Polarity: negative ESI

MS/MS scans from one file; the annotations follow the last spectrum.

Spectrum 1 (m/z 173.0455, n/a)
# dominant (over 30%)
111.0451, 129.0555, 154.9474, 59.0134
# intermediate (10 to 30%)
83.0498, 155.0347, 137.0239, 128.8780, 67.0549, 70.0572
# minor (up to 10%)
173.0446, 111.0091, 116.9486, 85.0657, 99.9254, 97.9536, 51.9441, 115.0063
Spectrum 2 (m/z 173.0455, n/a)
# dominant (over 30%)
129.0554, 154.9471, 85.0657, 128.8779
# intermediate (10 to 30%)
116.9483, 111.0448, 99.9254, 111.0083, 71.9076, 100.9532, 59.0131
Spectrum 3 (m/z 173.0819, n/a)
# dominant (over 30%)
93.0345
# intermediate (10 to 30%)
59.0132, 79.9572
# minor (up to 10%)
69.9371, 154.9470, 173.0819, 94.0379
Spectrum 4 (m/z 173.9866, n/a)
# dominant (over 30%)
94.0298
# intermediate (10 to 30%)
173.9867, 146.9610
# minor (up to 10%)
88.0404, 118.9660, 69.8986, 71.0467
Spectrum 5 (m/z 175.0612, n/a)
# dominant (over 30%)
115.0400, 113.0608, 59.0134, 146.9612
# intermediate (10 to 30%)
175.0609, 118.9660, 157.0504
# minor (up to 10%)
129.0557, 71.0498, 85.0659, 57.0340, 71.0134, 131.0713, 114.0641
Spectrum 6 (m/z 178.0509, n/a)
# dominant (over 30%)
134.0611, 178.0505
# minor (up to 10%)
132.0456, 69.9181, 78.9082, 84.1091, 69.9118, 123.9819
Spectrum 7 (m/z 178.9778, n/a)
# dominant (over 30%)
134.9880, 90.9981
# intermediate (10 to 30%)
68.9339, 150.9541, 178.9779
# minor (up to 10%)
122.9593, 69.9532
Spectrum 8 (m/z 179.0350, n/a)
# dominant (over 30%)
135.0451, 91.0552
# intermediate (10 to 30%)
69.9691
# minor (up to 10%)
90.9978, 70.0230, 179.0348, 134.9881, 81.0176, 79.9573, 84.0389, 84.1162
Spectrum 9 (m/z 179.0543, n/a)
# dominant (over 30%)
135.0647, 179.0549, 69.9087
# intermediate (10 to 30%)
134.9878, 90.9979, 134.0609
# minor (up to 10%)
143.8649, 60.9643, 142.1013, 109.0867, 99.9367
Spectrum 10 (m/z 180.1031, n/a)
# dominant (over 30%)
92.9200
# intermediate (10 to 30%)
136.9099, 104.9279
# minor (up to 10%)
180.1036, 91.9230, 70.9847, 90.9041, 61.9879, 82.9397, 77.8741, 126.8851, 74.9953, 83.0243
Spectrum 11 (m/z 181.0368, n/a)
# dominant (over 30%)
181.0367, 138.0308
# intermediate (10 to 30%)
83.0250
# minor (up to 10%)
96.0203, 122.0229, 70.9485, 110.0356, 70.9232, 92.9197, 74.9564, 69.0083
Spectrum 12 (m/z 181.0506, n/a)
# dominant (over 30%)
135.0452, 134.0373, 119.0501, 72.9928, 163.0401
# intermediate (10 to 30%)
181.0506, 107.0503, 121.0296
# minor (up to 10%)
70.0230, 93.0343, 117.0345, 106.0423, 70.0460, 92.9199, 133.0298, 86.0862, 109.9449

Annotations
1 (173.0455): Likely formula C7H10O5 ([M-H]-, ion C7H9O5-).
Possible structures for C7H10O5 [M-H]- (probability): 2-Oxoheptanedioic acid, O=C(O)CCCCC(=O)C(=O)O 21%; 3,4,5-trihydroxycyclohex-2-ene-1-carboxylic acid, O=C(O)C1C=C(O)C(O)C(O)C1 10%; 4-oxoheptanedioic acid, O=C(O)CCC(=O)CCC(=O)O 3%; none of these 66%
2 (173.0455): Likely formula C7H10O5 ([M-H]-, ion C7H9O5-).
Possible structures for C7H10O5 [M-H]- (probability): 2-Oxoheptanedioic acid, O=C(O)CCCCC(=O)C(=O)O 44%; 4-Methyl-3-oxoadipate, CC(CC(=O)O)C(=O)CC(=O)O 5%; none of these 51%
3 (173.0819): Composition C8H13O4-; not identified further.
4 (173.9866): Likely formula C5H5NO4S ([M-H]-, ion C5H4NO4S-). Confidence 0.99.
5 (175.0612): Composition C7H11O5-; not identified further. Confidence 1.00.
6 (178.0509): Composition C9H8NO3-; not identified further.
7 (178.9778): Unassigned.
8 (179.0350): Likely formula C9H8O4 ([M-H]-, ion C9H7O4-).
Possible structures for C9H8O4 [M-H]- (probability): 4-(carboxymethyl)benzoic acid, O=C(O)Cc1ccc(C(=O)O)cc1 5%; Homophthalic acid, O=C(O)Cc1ccccc1C(=O)O 5%; none of these 90%
9 (179.0543): No confident match or formula.
10 (180.1031): Unknown.
11 (181.0368): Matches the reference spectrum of 1-methyluric acid. Formula C6H6N4O3, ion [M-H]-, structure Cn1c(O)nc2[nH]c(O)nc2c1=O.
12 (181.0506): C9H10O4, seen as [M-H]-. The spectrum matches Hydroxyphenyllactic acid, OC(=O)C(O)Cc1ccc(O)cc1 (MSI level 2). Could also be 4-Hydroxyphenyllactic acid (CC(O)(C(=O)O)c1ccc(O)cc1).
